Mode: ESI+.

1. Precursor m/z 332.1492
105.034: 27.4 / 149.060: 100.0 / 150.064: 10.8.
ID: C18H18O5, seen as [M+NH4]+; assigned to Diethylene glycol dibenzoate, O=C(OCCOCCOC(=O)c1ccccc1)c1ccccc1. (p = 0.97). It comes off at 9 s.
Fragment ions: 105.034 C7H5O+ benzoyl | 149.060 C9H9O2+
Chance of each structure for C18H18O5 [M+NH4]+: 97% Diethylene glycol dibenzoate, O=C(OCCOCCOC(=O)c1ccccc1)c1ccccc1 | 3% not listed

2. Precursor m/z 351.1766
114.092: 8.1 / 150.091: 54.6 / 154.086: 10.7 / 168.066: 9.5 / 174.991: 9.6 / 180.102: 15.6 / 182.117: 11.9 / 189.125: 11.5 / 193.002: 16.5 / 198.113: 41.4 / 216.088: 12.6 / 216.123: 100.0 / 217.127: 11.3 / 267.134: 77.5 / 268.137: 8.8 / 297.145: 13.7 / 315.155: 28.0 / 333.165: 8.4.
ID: Likely formula C14H26N2O8 ([M+H]+, ion C14H27N2O8+). (p = 0.98). It comes off at 20 s.
Fragment ions: 114.092 C6H12NO+ | 150.091 C9H12NO+ | 154.086 C8H12NO2+ | 168.066 C8H10NO3+ | 180.102 C10H14NO2+ | 182.117 C10H16NO2+ | 189.125 C8H17N2O3+ | 198.113 C10H16NO3+ | 216.088 C9H14NO5+ | 216.123 C10H18NO4+ | 267.134 C13H19N2O4+ (loss of CH8O4) | 297.145 C14H21N2O5+ (loss of 3 H2O) | 315.155 C14H23N2O6+ (loss of 2 H2O)

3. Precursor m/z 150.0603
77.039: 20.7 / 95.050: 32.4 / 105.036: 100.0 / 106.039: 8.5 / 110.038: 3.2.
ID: Unassigned. It comes off at 21 s.

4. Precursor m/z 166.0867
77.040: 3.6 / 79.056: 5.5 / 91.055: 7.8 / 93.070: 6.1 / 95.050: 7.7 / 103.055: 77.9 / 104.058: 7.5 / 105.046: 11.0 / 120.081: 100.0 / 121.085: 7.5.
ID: C9H11NO2, seen as [M+H]+. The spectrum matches Phenylalanine, NC(Cc1ccccc1)C(=O)O (MSI level 2). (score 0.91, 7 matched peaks). It comes off at 32 s.
Fragment ions: 79.056 C6H7+ (loss of C3H5NO2) | 91.055 C7H7+ benzyl/tropylium | 93.070 C7H9+ (loss of C2H3NO2) | 95.050 C6H7O+ (loss of C3H5NO) | 103.055 C8H7+ (loss of CH5NO2) | 120.081 C8H10N+ phenylalanine immonium

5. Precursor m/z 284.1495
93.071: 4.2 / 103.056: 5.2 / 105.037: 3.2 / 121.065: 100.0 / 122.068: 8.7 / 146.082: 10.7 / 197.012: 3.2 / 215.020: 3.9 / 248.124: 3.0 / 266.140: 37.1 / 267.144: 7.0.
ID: Likely formula C14H21NO5 ([M+H]+, ion C14H22NO5+). (p = 0.98). It comes off at 34 s.
Fragment ions: 93.071 C7H9+ | 121.065 C8H9O+ | 146.082 C6H12NO3+ | 266.140 C14H20NO4+ (loss of H2O)
Chance of each structure for C14H21NO5 [M+H]+: 14% OCC1C(O)C(O)C(O)CN1CCc1ccc(O)cc1 (in silico) | 86% not listed

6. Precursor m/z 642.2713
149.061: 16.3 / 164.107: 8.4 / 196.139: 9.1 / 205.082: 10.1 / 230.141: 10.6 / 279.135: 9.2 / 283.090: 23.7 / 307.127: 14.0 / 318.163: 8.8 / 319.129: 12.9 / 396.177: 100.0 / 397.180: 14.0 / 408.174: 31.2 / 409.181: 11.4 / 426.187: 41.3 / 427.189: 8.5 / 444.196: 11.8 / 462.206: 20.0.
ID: Unknown. It comes off at 41 s.

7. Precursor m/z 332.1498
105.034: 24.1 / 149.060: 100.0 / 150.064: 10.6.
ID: C18H18O5, seen as [M+NH4]+; assigned to Diethylene glycol dibenzoate, O=C(OCCOCCOC(=O)c1ccccc1)c1ccccc1. (p = 0.97). It comes off at 44 s.
Fragment ions: 105.034 C7H5O+ benzoyl | 149.060 C9H9O2+
Chance of each structure for C18H18O5 [M+NH4]+: 97% Diethylene glycol dibenzoate, O=C(OCCOCCOC(=O)c1ccccc1)c1ccccc1 | 3% not listed

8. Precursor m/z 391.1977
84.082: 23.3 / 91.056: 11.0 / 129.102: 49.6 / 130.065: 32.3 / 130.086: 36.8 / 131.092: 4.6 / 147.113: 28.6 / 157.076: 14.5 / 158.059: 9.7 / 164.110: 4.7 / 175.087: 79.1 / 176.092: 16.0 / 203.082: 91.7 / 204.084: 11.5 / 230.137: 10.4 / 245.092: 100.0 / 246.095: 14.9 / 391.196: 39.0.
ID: Likely formula C19H26N4O5 ([M+H]+, ion C19H27N4O5+). (p = 0.97). It comes off at 46 s.
Fragment ions: 84.082 C5H10N+ | 129.102 C6H13N2O+ | 130.065 C9H8N+ | 147.113 C6H15N2O2+ | 157.076 C10H9N2+ | 175.087 C10H11N2O+ | 203.082 C11H11N2O2+ | 245.092 C13H13N2O3+ | 391.196 precursor
Chance of each structure for C19H26N4O5 [M+H]+: 19% NCCCCC(NC(=O)CC1NC(=O)C(Cc2ccccc2)NC1=O)C(=O)O (in silico) | 81% not listed

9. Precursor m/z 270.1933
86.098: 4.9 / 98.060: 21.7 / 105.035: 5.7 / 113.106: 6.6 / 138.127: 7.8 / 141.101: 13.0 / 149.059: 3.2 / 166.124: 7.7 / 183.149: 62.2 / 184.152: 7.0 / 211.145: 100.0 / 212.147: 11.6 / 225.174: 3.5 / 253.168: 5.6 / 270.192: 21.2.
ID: Likely formula C12H23N5O2 ([M+H]+, ion C12H24N5O2+). (p = 0.97). It comes off at 48 s.
Fragment ions: 86.098 C5H12N+ | 98.060 C5H8NO+ | 105.035 C7H5O+ | 138.127 C9H16N+ | 166.124 C10H16NO+ | 183.149 C10H19N2O+ (loss of C2H5N3O) | 211.145 C11H19N2O2+ (loss of CH5N3) | 253.168 C12H21N4O2+ (loss of NH3) | 270.192 precursor
Chance of each structure for C12H23N5O2 [M+H]+: 44% cyclo(L-Leu-Arg), CC(C)CC1NC(=O)C(CCCNC(=N)N)NC1=O | 7% CCC(C)C1NC(=O)C(CCCNC(=N)N)NC1=O (in silico) | 49% not listed

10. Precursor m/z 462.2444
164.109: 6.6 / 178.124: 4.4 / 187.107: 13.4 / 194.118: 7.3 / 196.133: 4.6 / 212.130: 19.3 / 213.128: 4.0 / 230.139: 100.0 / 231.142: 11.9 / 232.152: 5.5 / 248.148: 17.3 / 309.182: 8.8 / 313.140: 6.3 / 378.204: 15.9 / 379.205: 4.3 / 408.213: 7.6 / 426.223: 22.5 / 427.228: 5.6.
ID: Likely formula C20H35N3O9 ([M+H]+, ion C20H36N3O9+). (p = 0.95). It comes off at 50 s.
Fragment ions: 164.109 C10H14NO+ | 178.124 C11H16NO+ | 187.107 C8H15N2O3+ | 194.118 C11H16NO2+ | 196.133 C11H18NO2+ | 212.130 C11H18NO3+ | 230.139 C11H20NO4+ | 309.182 C16H25N2O4+ | 313.140 C14H21N2O6+ | 378.204 C19H28N3O5+ (loss of CH8O4) | 408.213 C20H30N3O6+ (loss of 3 H2O) | 426.223 C20H32N3O7+ (loss of 2 H2O)
Chance of each structure for C20H35N3O9 [M+H]+: 9% CCC(C)C(NCC(=O)C(O)C(O)C(O)CO)C(=O)N1CCCC1C(=O)NC(C)C(=O)O (in silico) | 9% CC(C)CC(NCC(=O)C(O)C(O)C(O)CO)C(=O)N1CCCC1C(=O)NC(C)C(=O)O (in silico) | 82% not listed

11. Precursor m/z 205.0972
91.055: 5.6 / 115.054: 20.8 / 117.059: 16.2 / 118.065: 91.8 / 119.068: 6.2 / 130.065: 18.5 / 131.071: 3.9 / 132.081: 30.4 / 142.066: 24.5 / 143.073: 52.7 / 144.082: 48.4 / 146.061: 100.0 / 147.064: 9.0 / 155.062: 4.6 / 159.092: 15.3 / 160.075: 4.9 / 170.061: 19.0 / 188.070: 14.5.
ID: [M+H]+ of Tryptophan (C11H12N2O2); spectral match. c1[nH]c2ccccc2c1CC(N)C(=O)O. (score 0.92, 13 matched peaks). It comes off at 55 s.
Fragment ions: 91.055 C7H7+ | 115.054 C9H7+ (loss of C2H6N2O2) | 118.065 C8H8N+ (loss of C3H5NO2) | 130.065 C9H8N+ indolylmethyl (quinolinium) | 132.081 C9H10N+ (loss of C2H3NO2) | 142.066 C10H8N+ (loss of CH5NO2) | 143.073 C10H9N+• | 144.082 C10H10N+ (loss of CH3NO2) | 146.061 C9H8NO+ (loss of C2H5NO) | 159.092 C10H11N2+ tryptophan immonium | 170.061 C11H8NO+ (loss of H2O + NH3) | 188.070 C11H10NO2+ (loss of NH3)

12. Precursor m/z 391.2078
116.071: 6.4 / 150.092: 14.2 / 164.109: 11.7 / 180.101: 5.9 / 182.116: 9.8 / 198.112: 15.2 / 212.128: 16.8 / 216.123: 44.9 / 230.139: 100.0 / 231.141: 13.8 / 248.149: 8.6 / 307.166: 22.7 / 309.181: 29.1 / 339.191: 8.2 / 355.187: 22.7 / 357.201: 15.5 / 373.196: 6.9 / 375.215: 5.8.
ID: Likely formula C17H30N2O8 ([M+H]+, ion C17H31N2O8+). (p = 0.96). It comes off at 76 s.
Fragment ions: 116.071 C5H10NO2+ | 150.092 C9H12NO+ | 164.109 C10H14NO+ | 198.112 C10H16NO3+ | 212.128 C11H18NO3+ | 216.123 C10H18NO4+ | 230.139 C11H20NO4+ | 248.149 C11H22NO5+ | 307.166 C16H23N2O4+ (loss of CH8O4) | 309.181 C16H25N2O4+ (loss of CH6O4) | 355.187 C17H27N2O6+ (loss of 2 H2O) | 373.196 C17H29N2O7+ (loss of H2O)
Chance of each structure for C17H30N2O8 [M+H]+: 12% CC(C)CC(NCC(=O)C(O)C(O)C(O)CO)C(=O)N1CCCC1C(=O)O (in silico) | 4% CCC(C)C(NCC(=O)C(O)C(O)C(O)CO)C(=O)N1CCCC1C(=O)O (in silico) | 84% not listed

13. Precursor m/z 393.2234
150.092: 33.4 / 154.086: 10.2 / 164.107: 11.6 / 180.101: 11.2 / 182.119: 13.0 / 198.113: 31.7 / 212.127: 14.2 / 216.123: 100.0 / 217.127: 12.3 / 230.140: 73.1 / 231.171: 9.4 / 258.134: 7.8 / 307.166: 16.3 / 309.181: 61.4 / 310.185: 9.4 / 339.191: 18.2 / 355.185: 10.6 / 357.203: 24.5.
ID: Likely formula C17H32N2O8 ([M+H]+, ion C17H33N2O8+). (p = 0.98). It comes off at 77 s.
Fragment ions: 150.092 C9H12NO+ | 154.086 C8H12NO2+ | 164.107 C10H14NO+ | 182.119 C10H16NO2+ | 198.113 C10H16NO3+ | 216.123 C10H18NO4+ | 230.140 C11H20NO4+ | 231.171 C11H23N2O3+ | 258.134 C12H20NO5+ | 307.166 C16H23N2O4+ (loss of CH10O4) | 309.181 C16H25N2O4+ (loss of CH8O4) | 357.203 C17H29N2O6+ (loss of 2 H2O)

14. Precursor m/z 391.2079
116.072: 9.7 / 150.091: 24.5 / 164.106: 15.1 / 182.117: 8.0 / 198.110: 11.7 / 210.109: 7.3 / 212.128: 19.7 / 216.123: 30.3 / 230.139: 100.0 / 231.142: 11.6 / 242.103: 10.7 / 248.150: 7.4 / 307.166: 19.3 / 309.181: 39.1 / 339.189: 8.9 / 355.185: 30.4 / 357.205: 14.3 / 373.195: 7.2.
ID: Likely formula C17H30N2O8 ([M+H]+, ion C17H31N2O8+). (p = 0.96). It comes off at 97 s.
Fragment ions: 116.072 C5H10NO2+ | 150.091 C9H12NO+ | 182.117 C10H16NO2+ | 212.128 C11H18NO3+ | 216.123 C10H18NO4+ | 230.139 C11H20NO4+ | 242.103 C11H16NO5+ | 248.150 C11H22NO5+ | 307.166 C16H23N2O4+ (loss of CH8O4) | 309.181 C16H25N2O4+ (loss of CH6O4)
Chance of each structure for C17H30N2O8 [M+H]+: 12% CC(C)CC(NCC(=O)C(O)C(O)C(O)CO)C(=O)N1CCCC1C(=O)O (in silico) | 4% CCC(C)C(NCC(=O)C(O)C(O)C(O)CO)C(=O)N1CCCC1C(=O)O (in silico) | 84% not listed

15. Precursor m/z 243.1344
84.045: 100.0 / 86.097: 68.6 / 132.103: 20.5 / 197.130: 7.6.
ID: Ion formula C11H19N2O4+; adduct and structure open. (p = 1.00). It comes off at 155 s.
Fragment ions: 84.045 C4H6NO+ | 86.097 C5H12N+ | 132.103 C6H14NO2+ | 197.130 C10H17N2O2+ (loss of CH2O2)

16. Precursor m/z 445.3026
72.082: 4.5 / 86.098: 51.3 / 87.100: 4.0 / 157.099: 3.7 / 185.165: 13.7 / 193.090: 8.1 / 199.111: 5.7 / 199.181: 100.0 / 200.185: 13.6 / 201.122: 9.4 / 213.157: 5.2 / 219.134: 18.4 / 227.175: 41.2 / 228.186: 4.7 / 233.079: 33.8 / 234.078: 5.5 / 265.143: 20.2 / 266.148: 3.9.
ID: Likely formula C21H40N4O6 ([M+H]+, ion C21H41N4O6+). (p = 0.97). It comes off at 174 s.
Fragment ions: 72.082 C4H10N+ | 86.098 C5H12N+ | 185.165 C10H21N2O+ | 199.181 C11H23N2O+ | 219.134 C9H19N2O4+ | 227.175 C12H23N2O2+ | 233.079 C8H13N2O6+ | 234.078 C12H12NO4+

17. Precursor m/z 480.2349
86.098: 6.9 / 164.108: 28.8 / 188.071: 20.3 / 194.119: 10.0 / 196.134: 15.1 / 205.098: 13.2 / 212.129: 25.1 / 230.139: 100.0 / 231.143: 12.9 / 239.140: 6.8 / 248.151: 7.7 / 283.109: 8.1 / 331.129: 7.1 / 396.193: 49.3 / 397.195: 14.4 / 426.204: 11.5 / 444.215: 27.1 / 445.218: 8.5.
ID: Likely formula C23H33N3O8 ([M+H]+, ion C23H34N3O8+). (p = 0.94). It comes off at 177 s.
Fragment ions: 86.098 C5H12N+ | 164.108 C10H14NO+ | 188.071 C11H10NO2+ | 194.119 C11H16NO2+ | 196.134 C11H18NO2+ | 205.098 C11H13N2O2+ | 212.129 C11H18NO3+ | 230.139 C11H20NO4+ | 239.140 C12H19N2O3+ | 248.151 C11H22NO5+ | 331.129 C17H19N2O5+ | 396.193 C22H26N3O4+ (loss of CH8O4) | 426.204 C23H28N3O5+ (loss of 3 H2O) | 444.215 C23H30N3O6+ (loss of 2 H2O)
Chance of each structure for C23H33N3O8 [M+H]+: 15% CC(C)CC(NCC(=O)C(O)C(O)C(O)CO)C(=O)NC(Cc1c[nH]c2ccccc12)C(=O)O (in silico) | 4% CCC(C)C(NCC(=O)C(O)C(O)C(O)CO)C(=O)NC(Cc1c[nH]c2ccccc12)C(=O)O (in silico) | 81% not listed

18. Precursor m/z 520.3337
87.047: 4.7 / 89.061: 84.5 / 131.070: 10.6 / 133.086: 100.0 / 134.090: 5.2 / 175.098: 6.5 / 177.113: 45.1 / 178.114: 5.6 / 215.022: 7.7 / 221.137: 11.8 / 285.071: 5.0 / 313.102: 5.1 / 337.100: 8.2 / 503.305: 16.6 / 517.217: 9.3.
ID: Putatively undecaethylene glycol (C22H46O12, [M+NH4]+): OCCOCCOCCOCCOCCOCCOCCOCCOCCOCCOCCO. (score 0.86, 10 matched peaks). It comes off at 193 s.
Fragment ions: 89.061 C4H9O2+ | 131.070 C6H11O3+ | 133.086 C6H13O3+ | 175.098 C8H15O4+ | 177.113 C8H17O4+ | 503.305 C22H47O12+ (loss of NH3)

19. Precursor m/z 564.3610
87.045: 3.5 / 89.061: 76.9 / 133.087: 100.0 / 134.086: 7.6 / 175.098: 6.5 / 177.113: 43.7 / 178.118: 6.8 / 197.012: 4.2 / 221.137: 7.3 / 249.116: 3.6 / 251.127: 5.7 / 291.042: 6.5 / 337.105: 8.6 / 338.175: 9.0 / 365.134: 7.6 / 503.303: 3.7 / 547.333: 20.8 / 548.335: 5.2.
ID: [M+NH4]+ of C24H50O13. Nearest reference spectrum dodecaethylene glycol, OCCOCCOCCOCCOCCOCCOCCOCCOCCOCCOCCOCCO; the fit is partial, so an isomer is as likely. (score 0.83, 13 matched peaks). It comes off at 198 s.
Fragment ions: 87.045 C4H7O2+ | 89.061 C4H9O2+ | 133.087 C6H13O3+ | 175.098 C8H15O4+ | 177.113 C8H17O4+ | 547.333 C24H51O13+ (loss of NH3)

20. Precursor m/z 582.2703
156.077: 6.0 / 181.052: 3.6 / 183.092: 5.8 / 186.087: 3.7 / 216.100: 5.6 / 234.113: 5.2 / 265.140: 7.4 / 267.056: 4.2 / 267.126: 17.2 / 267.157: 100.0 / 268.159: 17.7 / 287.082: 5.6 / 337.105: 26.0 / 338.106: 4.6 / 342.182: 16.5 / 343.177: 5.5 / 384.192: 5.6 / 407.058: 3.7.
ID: Not annotated. It comes off at 202 s.

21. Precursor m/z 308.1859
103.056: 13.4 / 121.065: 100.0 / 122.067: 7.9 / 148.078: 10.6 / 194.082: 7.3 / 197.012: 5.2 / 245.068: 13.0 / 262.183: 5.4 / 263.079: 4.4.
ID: Ion formula C17H26NO4+; adduct and structure open. Likely class: Carboxylic acids and derivatives. (p = 0.99). It comes off at 214 s.
Fragment ions: 103.056 C8H7+ | 121.065 C8H9O+ | 194.082 C10H12NO3+ | 262.183 C16H24NO2+ (loss of CH2O2)

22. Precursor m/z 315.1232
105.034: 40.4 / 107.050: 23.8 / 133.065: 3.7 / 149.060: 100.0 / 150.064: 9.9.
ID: C18H18O5, seen as [M+H]+; assigned to Diethylene glycol dibenzoate, O=C(OCCOCCOC(=O)c1ccccc1)c1ccccc1. Likely class: Benzene and substituted derivatives. (p = 0.91). It comes off at 217 s.
Fragment ions: 105.034 C7H5O+ benzoyl | 107.050 C7H7O+ | 149.060 C9H9O2+
Chance of each structure for C18H18O5 [M+H]+: 91% Diethylene glycol dibenzoate, O=C(OCCOCCOC(=O)c1ccccc1)c1ccccc1 | 9% not listed

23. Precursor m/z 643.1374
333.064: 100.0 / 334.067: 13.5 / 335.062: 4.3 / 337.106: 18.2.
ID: Ion formula C24H28N8NaO8S2+; adduct and structure open. (p = 0.98). It comes off at 232 s.

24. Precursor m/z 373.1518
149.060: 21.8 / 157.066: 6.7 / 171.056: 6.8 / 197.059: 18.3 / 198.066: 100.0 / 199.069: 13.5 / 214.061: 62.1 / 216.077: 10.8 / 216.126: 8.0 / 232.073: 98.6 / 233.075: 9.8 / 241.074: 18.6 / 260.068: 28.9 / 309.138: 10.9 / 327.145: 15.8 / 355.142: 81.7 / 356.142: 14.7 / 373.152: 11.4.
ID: Likely formula C18H20N4O5 ([M+H]+, ion C18H21N4O5+). (p = 0.96). It comes off at 245 s.
Fragment ions: 149.060 C9H9O2+ | 157.066 C11H9O+ | 171.056 C10H7N2O+ | 197.059 C11H7N3O+• | 198.066 C11H8N3O+ | 214.061 C11H8N3O2+ | 216.077 C11H10N3O2+ | 232.073 C11H10N3O3+ | 241.074 C12H9N4O2+ | 260.068 C12H10N3O4+ | 309.138 C17H17N4O2+ (loss of CH2O2 + H2O) | 327.145 C17H19N4O3+ (loss of CH2O2) | 355.142 C18H19N4O4+ (loss of H2O) | 373.152 precursor

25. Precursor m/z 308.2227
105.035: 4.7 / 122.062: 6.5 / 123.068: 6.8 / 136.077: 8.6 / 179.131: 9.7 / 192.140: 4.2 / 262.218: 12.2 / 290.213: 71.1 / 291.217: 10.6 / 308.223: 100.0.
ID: Likely formula C18H29NO3 ([M+H]+, ion C18H30NO3+). (p = 1.00). It comes off at 255 s.
Fragment ions: 105.035 C7H5O+ | 136.077 C8H10NO+ | 179.131 C11H17NO+• | 192.140 C12H18NO+ | 262.218 C17H28NO+ (loss of CH2O2) | 290.213 C18H28NO2+ (loss of H2O) | 308.223 precursor

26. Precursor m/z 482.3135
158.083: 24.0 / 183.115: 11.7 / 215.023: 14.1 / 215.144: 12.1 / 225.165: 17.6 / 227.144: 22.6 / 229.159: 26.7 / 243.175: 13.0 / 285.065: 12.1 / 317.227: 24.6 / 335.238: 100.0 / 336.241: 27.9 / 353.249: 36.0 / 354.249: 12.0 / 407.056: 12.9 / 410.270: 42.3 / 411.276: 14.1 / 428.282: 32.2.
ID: Likely formula C26H43NO7 ([M+H]+, ion C26H44NO7+). Likely class: Steroids and steroid derivatives. (p = 0.95). It comes off at 260 s.
Fragment ions: 158.083 C7H12NO3+ | 215.144 C15H19O+ | 225.165 C17H21+ | 227.144 C16H19O+ | 229.159 C16H21O+ | 243.175 C17H23O+ | 317.227 C24H29+ | 335.238 C24H31O+ | 353.249 C24H33O2+ | 354.249 C16H36NO7+ | 410.270 C26H36NO3+ (loss of H8O4) | 428.282 C26H38NO4+ (loss of 3 H2O)
Chance of each structure for C26H43NO7 [M+H]+: 6% CC(CCC(=O)NCC(=O)O)C1CCC2C3C(O)CC4C(O)C(O)CCC4(C)C3CC(O)C12C | 5% CC(CCC(=O)NCC(=O)O)C1CCC2C3C(O)C(O)C4CC(O)CCC4(C)C3CC(O)C12C (in silico) | 3% CC(CCC(=O)NCC(=O)O)C1CCC2C3C(O)CC4CC(O)CC(O)C4(C)C3CC(O)C12C (in silico) | 86% not listed

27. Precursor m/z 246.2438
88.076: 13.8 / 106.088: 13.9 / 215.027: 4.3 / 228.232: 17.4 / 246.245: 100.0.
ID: Ion formula C14H32NO2+; adduct and structure open. (p = 1.00). It comes off at 276 s.
Fragment ions: 228.232 C14H30NO+ (loss of H2O) | 246.245 precursor

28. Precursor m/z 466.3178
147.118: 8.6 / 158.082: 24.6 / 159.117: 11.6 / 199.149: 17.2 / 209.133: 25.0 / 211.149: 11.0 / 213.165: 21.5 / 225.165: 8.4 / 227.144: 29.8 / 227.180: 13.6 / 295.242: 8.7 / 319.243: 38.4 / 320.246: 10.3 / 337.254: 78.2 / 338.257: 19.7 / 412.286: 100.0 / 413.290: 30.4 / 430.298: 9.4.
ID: glycocholic acid, C26H43NO6, [M+H]+, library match (level 2). SMILES O=C(CCC(C)C1CCC2C3C(O)CC4CC(O)CCC4(C)C3CC(O)C12C)NCC(=O)O. It comes off at 287 s.
Fragment ions: 147.118 C11H15+ | 158.082 C7H12NO3+ | 159.117 C12H15+ | 199.149 C15H19+ | 209.133 C16H17+ | 211.149 C16H19+ | 213.165 C16H21+ | 225.165 C17H21+ | 227.144 C16H19O+ | 227.180 C17H23+ | 319.243 C24H31+ | 337.254 C24H33O+ | 412.286 C26H38NO3+ (loss of 3 H2O)

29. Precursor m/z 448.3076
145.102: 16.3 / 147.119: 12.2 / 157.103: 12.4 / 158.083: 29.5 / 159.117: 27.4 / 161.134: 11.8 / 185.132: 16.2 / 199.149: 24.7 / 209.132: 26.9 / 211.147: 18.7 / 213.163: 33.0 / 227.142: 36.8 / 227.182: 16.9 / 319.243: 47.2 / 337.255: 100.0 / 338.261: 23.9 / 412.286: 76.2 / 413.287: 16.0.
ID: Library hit: glycocholic acid; C26H43NO6; [M+H-H2O]+; C12C(O)CC3CC(O)CCC3(C)C1CC(O)C1(C)C(C(C)CCC(=O)NCC(=O)O)CCC21. It comes off at 288 s.
Fragment ions: 145.102 C11H13+ | 157.103 C12H13+ | 158.083 C7H12NO3+ | 159.117 C12H15+ | 161.134 C12H17+ | 185.132 C14H17+ | 199.149 C15H19+ | 209.132 C16H17+ | 319.243 C24H31+ | 337.255 C24H33O+ | 412.286 C26H38NO3+ (loss of 2 H2O)

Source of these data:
Source: Homo sapiens
Mass spectrometer: maXis
Preparation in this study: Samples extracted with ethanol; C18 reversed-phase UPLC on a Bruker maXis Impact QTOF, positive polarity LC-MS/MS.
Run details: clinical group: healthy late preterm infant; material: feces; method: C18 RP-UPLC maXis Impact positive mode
